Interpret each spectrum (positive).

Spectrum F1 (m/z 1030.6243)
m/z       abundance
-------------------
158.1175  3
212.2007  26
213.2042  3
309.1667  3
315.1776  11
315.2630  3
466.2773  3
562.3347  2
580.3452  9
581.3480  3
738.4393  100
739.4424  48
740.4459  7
Not annotated. tR 220 s.

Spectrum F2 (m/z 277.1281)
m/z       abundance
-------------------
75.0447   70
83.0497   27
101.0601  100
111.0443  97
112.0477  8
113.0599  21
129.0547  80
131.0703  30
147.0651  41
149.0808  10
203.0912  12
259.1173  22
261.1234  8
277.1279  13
Composition C12H21O7+; not identified further. Estimated probability 0.99. tR 79 s.
Annotated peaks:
  75.0447 = C3H7O2+
  83.0497 = C5H7O+
  101.0601 = C5H9O2+
  111.0443 = C6H7O2+
  113.0599 = C6H9O2+
  129.0547 = C6H9O3+
  131.0703 = C6H11O3+
  147.0651 = C6H11O4+
  149.0808 = C6H13O4+
  203.0912 = C9H15O5+
  259.1173 = C12H19O6+
  277.1279 = C12H21O7+ (precursor)

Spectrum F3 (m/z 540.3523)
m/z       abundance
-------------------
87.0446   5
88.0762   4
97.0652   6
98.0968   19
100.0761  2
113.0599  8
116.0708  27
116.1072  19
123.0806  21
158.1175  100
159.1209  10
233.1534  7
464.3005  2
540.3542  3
Composition C29H50NO8+; not identified further. Likely class: Organooxygen compounds. Estimated probability 1.00. tR 220 s.
Annotated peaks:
  87.0446 = C4H7O2+
  97.0652 = C6H9O+
  98.0968 = C6H12N+
  113.0599 = C6H9O2+
  116.0708 = C5H10NO2+
  116.1072 = C6H14NO+
  158.1175 = C8H16NO2+
  233.1534 = C15H21O2+
  540.3542 = C29H50NO8+ (precursor)

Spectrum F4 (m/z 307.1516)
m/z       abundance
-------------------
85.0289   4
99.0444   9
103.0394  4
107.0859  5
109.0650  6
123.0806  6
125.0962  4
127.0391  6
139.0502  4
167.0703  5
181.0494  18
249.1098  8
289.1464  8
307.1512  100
C15H24NaO5+; most likely C15H24O5 as [M+Na]+. No structure assigned. Estimated probability 0.94. tR 154 s.
Annotated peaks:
  85.0289 = C4H5O2+
  99.0444 = C5H7O2+
  103.0394 = C4H7O3+
  107.0859 = C8H11+
  109.0650 = C7H9O+
  127.0391 = C6H7O3+
  167.0703 = C9H11O3+
  181.0494 = C9H9O4+
  249.1098 = C12H18NaO4+
  307.1512 = C15H24NaO5+ (precursor)

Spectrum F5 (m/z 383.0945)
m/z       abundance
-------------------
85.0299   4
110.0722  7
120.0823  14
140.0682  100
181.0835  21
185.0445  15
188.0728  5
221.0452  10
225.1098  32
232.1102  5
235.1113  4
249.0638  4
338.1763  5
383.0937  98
Not annotated. tR 69 s.

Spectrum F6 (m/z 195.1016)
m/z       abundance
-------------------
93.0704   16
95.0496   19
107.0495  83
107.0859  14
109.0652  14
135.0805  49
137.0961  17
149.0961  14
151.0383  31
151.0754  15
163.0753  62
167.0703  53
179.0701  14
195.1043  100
Unknown. tR 118 s.

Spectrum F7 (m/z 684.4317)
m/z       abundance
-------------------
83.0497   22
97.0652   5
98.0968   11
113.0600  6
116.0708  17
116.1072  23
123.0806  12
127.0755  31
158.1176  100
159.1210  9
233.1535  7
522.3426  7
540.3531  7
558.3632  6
C36H62NO11+; most likely C36H61NO11 as [M+H]+. No structure assigned. Likely class: Organooxygen compounds. Estimated probability 0.92. tR 221 s.
Annotated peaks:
  83.0497 = C5H7O+
  97.0652 = C6H9O+
  98.0968 = C6H12N+
  113.0600 = C6H9O2+
  116.0708 = C5H10NO2+
  116.1072 = C6H14NO+
  127.0755 = C7H11O2+
  158.1176 = C8H16NO2+
  233.1535 = C15H21O2+
  522.3426 = C29H48NO7+
  540.3531 = C29H50NO8+
  558.3632 = C29H52NO9+

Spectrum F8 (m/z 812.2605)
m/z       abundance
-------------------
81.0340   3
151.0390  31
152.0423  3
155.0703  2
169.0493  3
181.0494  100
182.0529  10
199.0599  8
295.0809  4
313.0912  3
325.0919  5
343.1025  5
C36H46NO20+; most likely C36H42O20 as [M+NH4]+. No structure assigned. Likely class: Tannins. Estimated probability 0.99. tR 157 s.
Annotated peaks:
  151.0390 = C8H7O3+
  181.0494 = C9H9O4+
  199.0599 = C9H11O5+
  295.0809 = C14H15O7+
  325.0919 = C15H17O8+
  343.1025 = C15H19O9+
Chance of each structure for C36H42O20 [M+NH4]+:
  COc1cc(OC2OC(COC(=O)c3ccc(OC4OC(COC(=O)c5cc(OC)c(O)c(OC)c5)C(O)C(O)C4O)c(OC)c3)C(O)C(O)C2O)ccc1O 0.16
  COc1cc(O)ccc1OC1OC(COC(=O)c2ccc(OC3OC(COC(=O)c4cc(OC)c(O)c(OC)c4)C(O)C(O)C3O)c(OC)c2)C(O)C(O)C1O 0.06
  COc1cc(C(=O)OCC2OC(Oc3ccc(OC4OC(COC(=O)c5cc(OC)c(O)c(OC)c5)C(O)C(O)C4O)cc3OC)C(O)C(O)C2O)ccc1O 0.05
  other 0.73

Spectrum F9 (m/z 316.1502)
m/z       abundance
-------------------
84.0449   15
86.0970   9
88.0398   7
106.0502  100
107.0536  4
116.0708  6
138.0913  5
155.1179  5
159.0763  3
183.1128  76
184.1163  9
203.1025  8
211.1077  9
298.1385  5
Composition C13H22N3O6+; not identified further. Estimated probability 0.93. tR 38 s.
Annotated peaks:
  84.0449 = C4H6NO+
  86.0970 = C5H12N+
  88.0398 = C3H6NO2+
  106.0502 = C3H8NO3+
  116.0708 = C5H10NO2+
  138.0913 = C8H12NO+
  155.1179 = C8H15N2O+
  183.1128 = C9H15N2O2+
  203.1025 = C8H15N2O4+
  211.1077 = C10H15N2O3+
  298.1385 = C13H20N3O5+

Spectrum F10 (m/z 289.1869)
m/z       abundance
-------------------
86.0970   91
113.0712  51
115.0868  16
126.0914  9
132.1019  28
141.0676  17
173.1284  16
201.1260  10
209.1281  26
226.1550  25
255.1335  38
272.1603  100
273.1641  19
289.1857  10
Ion formula probably C12H25N4O4+. Estimated probability 0.51. tR 39 s.
Annotated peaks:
  86.0970 = C5H12N+
  113.0712 = C5H9N2O+
  115.0868 = C5H11N2O+
  126.0914 = C7H12NO+
  132.1019 = C6H14NO2+
  173.1284 = C8H17N2O2+
  201.1260 = C12H15N3+•
  209.1281 = C11H17N2O2+
  226.1550 = C11H20N3O2+
  272.1603 = C12H22N3O4+
  289.1857 = C12H25N4O4+ (precursor)

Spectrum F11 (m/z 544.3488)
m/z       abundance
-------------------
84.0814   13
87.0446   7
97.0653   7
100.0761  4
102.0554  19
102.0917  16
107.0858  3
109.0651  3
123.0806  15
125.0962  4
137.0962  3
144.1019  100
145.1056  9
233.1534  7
Composition C28H50NO9+; not identified further. Likely class: Organooxygen compounds. Estimated probability 1.00. tR 217 s.
Annotated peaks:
  84.0814 = C5H10N+
  87.0446 = C4H7O2+
  97.0653 = C6H9O+
  100.0761 = C5H10NO+
  102.0554 = C4H8NO2+
  102.0917 = C5H12NO+
  144.1019 = C7H14NO2+
  233.1534 = C15H21O2+

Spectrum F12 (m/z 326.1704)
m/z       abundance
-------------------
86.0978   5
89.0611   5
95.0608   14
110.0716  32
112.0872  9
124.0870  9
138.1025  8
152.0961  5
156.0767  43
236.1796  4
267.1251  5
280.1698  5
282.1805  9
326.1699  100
C15H24N3O5+; most likely C15H23N3O5 as [M+H]+. No structure assigned. Estimated probability 0.92. tR 91 s.
Annotated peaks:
  95.0608 = C5H7N2+
  110.0716 = C5H8N3+
  112.0872 = C5H10N3+
  124.0870 = C6H10N3+
  138.1025 = C7H12N3+
  156.0767 = C6H10N3O2+
  282.1805 = C14H24N3O3+
  326.1699 = C15H24N3O5+ (precursor)
Chance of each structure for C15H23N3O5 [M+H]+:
  O=C(O)CCCCCCCC(=O)NC(Cc1cnc[nH]1)C(=O)O (in silico) 0.15
  other 0.85

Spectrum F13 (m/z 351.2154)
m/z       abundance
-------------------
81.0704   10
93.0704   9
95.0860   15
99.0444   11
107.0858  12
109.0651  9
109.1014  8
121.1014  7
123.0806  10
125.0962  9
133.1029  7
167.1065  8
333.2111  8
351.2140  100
Not annotated. tR 243 s.

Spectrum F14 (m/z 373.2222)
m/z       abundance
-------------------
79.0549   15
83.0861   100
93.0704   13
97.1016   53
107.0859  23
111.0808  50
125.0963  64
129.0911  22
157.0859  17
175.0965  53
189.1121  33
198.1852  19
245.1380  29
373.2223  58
Ion formula probably C19H33O7+. Estimated probability 0.88. tR 214 s.
Annotated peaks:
  79.0549 = C6H7+
  83.0861 = C6H11+
  93.0704 = C7H9+
  97.1016 = C7H13+
  107.0859 = C8H11+
  111.0808 = C7H11O+
  129.0911 = C7H13O2+
  157.0859 = C8H13O3+
  175.0965 = C8H15O4+
  189.1121 = C9H17O4+
  245.1380 = C12H21O5+
  373.2223 = C19H33O7+ (precursor)

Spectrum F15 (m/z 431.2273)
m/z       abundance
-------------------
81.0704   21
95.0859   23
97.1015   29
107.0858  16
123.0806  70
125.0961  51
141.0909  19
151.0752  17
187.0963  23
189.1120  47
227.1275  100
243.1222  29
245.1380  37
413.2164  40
Composition C21H35O9+; not identified further. Estimated probability 0.96. tR 227 s.
Annotated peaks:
  81.0704 = C6H9+
  95.0859 = C7H11+
  97.1015 = C7H13+
  107.0858 = C8H11+
  141.0909 = C8H13O2+
  151.0752 = C9H11O2+
  187.0963 = C9H15O4+
  189.1120 = C9H17O4+
  227.1275 = C12H19O4+
  243.1222 = C12H19O5+
  245.1380 = C12H21O5+
  413.2164 = C21H33O8+

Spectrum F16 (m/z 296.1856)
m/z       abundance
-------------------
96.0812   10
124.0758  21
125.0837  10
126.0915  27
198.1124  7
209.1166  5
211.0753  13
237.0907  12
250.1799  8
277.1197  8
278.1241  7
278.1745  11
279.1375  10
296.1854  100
Composition C16H26NO4+; not identified further. Estimated probability 0.98. tR 147 s.
Annotated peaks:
  96.0812 = C6H10N+
  124.0758 = C7H10NO+
  126.0915 = C7H12NO+
  198.1124 = C10H16NO3+
  209.1166 = C12H17O3+
  250.1799 = C15H24NO2+
  278.1745 = C16H24NO3+
  296.1854 = C16H26NO4+ (precursor)

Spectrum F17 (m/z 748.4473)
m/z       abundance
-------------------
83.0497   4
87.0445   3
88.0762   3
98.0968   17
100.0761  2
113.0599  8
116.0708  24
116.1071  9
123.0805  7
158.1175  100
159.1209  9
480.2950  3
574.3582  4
C37H66NO14+; most likely C37H65NO14 as [M+H]+. No structure assigned. Likely class: Organooxygen compounds. Estimated probability 0.95. tR 200 s.
Annotated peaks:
  98.0968 = C6H12N+
  113.0599 = C6H9O2+
  116.0708 = C5H10NO2+
  116.1071 = C6H14NO+
  158.1175 = C8H16NO2+
Chance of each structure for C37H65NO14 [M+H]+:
  erythromycin E, CCC1OC(=O)C2COC3(CC(C)(OC)C(O)C(C)O3)OC2C(C)C(OC2OC(C)CC(N(C)C)C2O)C(C)(O)CC(C)C(=O)C(C)C(O)C1(C)O 0.49
  other 0.51

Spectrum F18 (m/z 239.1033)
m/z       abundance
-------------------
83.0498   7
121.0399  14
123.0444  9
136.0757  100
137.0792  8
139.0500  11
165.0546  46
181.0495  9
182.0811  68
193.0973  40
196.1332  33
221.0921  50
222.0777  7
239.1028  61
[M+H]+ of C11H14N2O4. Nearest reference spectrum Gly-Tyr, NCC(=O)NC(Cc1ccc(O)cc1)C(=O)O; the fit is partial, so an isomer is as likely. Compound class: Organic acids and derivatives / Carboxylic acids and derivatives. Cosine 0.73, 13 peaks. tR 33 s.
Annotated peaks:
  123.0444 = C7H7O2+
  136.0757 = C8H10NO+
  165.0546 = C9H9O3+
  182.0811 = C9H12NO3+
  193.0973 = C10H13N2O2+
  221.0921 = C11H13N2O3+
  239.1028 = C11H15N2O4+ (precursor)

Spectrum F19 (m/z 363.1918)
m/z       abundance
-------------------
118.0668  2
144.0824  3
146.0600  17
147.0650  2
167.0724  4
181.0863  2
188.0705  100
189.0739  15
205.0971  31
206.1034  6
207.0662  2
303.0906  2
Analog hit: Trp-C7:0 | CCCCCCC(=O)NC(Cc1c[nH]c2ccccc12)C(=O)O | [M+H]+ | delta +46.0055 | +CH2O2. Formula C19H26N2O5, [M+H]+. The link is tentative. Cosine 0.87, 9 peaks. tR 69 s.
Annotated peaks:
  146.0600 = C9H8NO+
  188.0705 = C11H10NO2+
  205.0971 = C11H13N2O2+

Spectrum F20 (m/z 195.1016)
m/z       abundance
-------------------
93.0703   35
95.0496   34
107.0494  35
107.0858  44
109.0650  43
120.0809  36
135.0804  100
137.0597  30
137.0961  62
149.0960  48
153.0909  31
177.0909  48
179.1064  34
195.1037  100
Unknown. tR 126 s.

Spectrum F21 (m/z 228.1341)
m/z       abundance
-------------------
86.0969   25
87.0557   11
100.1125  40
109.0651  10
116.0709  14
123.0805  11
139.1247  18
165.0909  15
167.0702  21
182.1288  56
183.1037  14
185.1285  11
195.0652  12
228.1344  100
C10H18N3O3+; most likely C10H17N3O3 as [M+H]+. No structure assigned. Estimated probability 0.77. tR 93 s.
Annotated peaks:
  86.0969 = C5H12N+
  87.0557 = C3H7N2O+
  100.1125 = C6H14N+
  109.0651 = C7H9O+
  116.0709 = C5H10NO2+
  167.0702 = C9H11O3+
  182.1288 = C9H16N3O+
  185.1285 = C9H17N2O2+
  228.1344 = C10H18N3O3+ (precursor)

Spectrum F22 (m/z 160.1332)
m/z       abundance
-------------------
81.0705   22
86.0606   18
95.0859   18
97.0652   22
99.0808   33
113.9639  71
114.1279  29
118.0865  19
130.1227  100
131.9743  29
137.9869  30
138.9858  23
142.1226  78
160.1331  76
Composition C8H18NO2+; not identified further. Estimated probability 0.99. tR 79 s.
Annotated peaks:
  81.0705 = C6H9+
  86.0606 = C4H8NO+
  95.0859 = C7H11+
  97.0652 = C6H9O+
  99.0808 = C6H11O+
  114.1279 = C7H16N+
  118.0865 = C5H12NO2+
  130.1227 = C7H16NO+
  142.1226 = C8H16NO+
  160.1331 = C8H18NO2+ (precursor)

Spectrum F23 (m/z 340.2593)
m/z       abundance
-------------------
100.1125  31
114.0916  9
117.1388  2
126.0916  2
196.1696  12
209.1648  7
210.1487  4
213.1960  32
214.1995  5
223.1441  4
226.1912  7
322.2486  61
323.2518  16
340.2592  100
Composition C18H34N3O3+; not identified further. Estimated probability 0.97. tR 129 s.
Annotated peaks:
  100.1125 = C6H14N+
  114.0916 = C6H12NO+
  196.1696 = C12H22NO+
  209.1648 = C12H21N2O+
  210.1487 = C12H20NO2+
  213.1960 = C12H25N2O+
  223.1441 = C12H19N2O2+
  226.1912 = C12H24N3O+
  322.2486 = C18H32N3O2+
  340.2592 = C18H34N3O3+ (precursor)

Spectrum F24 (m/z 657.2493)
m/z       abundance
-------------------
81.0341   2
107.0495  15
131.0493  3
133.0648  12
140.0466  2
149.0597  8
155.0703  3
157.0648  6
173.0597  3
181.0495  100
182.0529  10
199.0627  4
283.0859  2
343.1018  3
Composition C34H41O13+; not identified further. Likely class: Tannins. Estimated probability 0.99. tR 204 s.
Annotated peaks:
  107.0495 = C7H7O+
  133.0648 = C9H9O+
  149.0597 = C9H9O2+
  157.0648 = C11H9O+
  181.0495 = C9H9O4+

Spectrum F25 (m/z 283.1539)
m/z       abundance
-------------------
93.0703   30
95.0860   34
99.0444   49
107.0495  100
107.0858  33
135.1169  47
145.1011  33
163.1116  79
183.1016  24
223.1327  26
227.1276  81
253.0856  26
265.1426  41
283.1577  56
No annotation. tR 189 s.

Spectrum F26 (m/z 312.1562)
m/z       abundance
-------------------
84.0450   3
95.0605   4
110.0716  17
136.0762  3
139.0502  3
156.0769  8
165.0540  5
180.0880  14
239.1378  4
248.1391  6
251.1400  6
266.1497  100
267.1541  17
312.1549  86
C14H22N3O5+; most likely C14H21N3O5 as [M+H]+. No structure assigned. Likely class: Carboxylic acids and derivatives. Estimated probability 0.96. tR 46 s.
Annotated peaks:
  110.0716 = C5H8N3+
  156.0769 = C6H10N3O2+
  165.0540 = C9H9O3+
  248.1391 = C13H18N3O2+
  251.1400 = C13H19N2O3+
  266.1497 = C13H20N3O3+
  312.1549 = C14H22N3O5+ (precursor)
Chance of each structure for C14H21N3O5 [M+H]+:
  O=C(O)CCCCCCC(=O)NC(Cc1cnc[nH]1)C(=O)O (in silico) 0.16
  other 0.84

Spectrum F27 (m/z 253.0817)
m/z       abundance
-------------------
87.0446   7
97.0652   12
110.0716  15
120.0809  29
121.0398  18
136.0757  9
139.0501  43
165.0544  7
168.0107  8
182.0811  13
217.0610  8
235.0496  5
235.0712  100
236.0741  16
C11H13N2O5+; most likely C11H12N2O5 as [M+H]+. No structure assigned. Estimated probability 0.90. tR 34 s.
Annotated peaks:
  87.0446 = C4H7O2+
  97.0652 = C6H9O+
  120.0809 = C8H10N+
  121.0398 = C6H5N2O+
  136.0757 = C8H10NO+
  139.0501 = C6H7N2O2+
  165.0544 = C9H9O3+
  182.0811 = C9H12NO3+
  217.0610 = C11H9N2O3+
  235.0712 = C11H11N2O4+
Chance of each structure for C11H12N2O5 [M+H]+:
  O=C(O)CCCC(=O)Nc1ncccc1C(=O)O (in silico) 0.15
  other 0.85

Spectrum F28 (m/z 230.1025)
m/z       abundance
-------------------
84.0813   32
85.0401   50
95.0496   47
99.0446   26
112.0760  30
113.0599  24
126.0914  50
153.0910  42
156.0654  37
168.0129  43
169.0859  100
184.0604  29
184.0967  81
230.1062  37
Ion formula probably C10H16NO5+. Estimated probability 0.88. tR 33 s.
Annotated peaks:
  84.0813 = C5H10N+
  95.0496 = C6H7O+
  99.0446 = C5H7O2+
  112.0760 = C6H10NO+
  113.0599 = C6H9O2+
  126.0914 = C7H12NO+
  153.0910 = C9H13O2+
  156.0654 = C7H10NO3+
  169.0859 = C9H13O3+
  184.0604 = C8H10NO4+
  184.0967 = C9H14NO3+

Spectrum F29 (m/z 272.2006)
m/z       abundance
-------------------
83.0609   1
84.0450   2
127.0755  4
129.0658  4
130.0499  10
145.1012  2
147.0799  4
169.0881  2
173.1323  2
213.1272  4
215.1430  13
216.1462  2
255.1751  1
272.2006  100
C18H26NO+; most likely C18H25NO as [M+H]+. No structure assigned. Estimated probability 0.91. tR 192 s.
Annotated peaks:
  84.0450 = C4H6NO+
  145.1012 = C11H13+
  147.0799 = C10H11O+
  169.0881 = C12H11N+•
  173.1323 = C13H17+
  213.1272 = C15H17O+
  215.1430 = C15H19O+
  255.1751 = C18H23O+
  272.2006 = C18H26NO+ (precursor)
Chance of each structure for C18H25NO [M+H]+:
  Dextromethorphan, COc1ccc2c(c1)C13CCCCC1C(C2)N(C)CC3 0.30
  Cc1cc2c(cc1O)C13CCCCC1C(C2)N(C)CC3 0.07
  CC1CCC23CCN(C)C(Cc4ccc(O)cc42)C3C1 0.05
  CN1CCC23CCCCC2(C)C1Cc1ccc(O)cc13 0.04
  Cc1cc(O)cc2c1CC1C3CCCCC23CCN1C 0.04
  other 0.50

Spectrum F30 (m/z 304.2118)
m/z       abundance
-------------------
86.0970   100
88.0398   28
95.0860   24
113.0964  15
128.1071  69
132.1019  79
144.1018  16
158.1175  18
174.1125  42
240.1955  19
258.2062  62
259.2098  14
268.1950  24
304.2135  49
C15H30NO5+; most likely C15H29NO5 as [M+H]+. No structure assigned. Likely class: Carboxylic acids and derivatives. Estimated probability 0.98. tR 162 s.
Annotated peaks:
  86.0970 = C5H12N+
  88.0398 = C3H6NO2+
  95.0860 = C7H11+
  113.0964 = C7H13O+
  128.1071 = C7H14NO+
  132.1019 = C6H14NO2+
  144.1018 = C7H14NO2+
  158.1175 = C8H16NO2+
  174.1125 = C8H16NO3+
  240.1955 = C14H26NO2+
  258.2062 = C14H28NO3+
  304.2135 = C15H30NO5+ (precursor)

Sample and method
Listed for the study as a whole: Homo sapiens, environmental samples
Instrument: Orbitrap (Q-Exactive)
Preparation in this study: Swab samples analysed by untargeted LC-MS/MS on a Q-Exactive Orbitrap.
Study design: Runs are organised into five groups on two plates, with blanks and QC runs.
Run details: material: swab
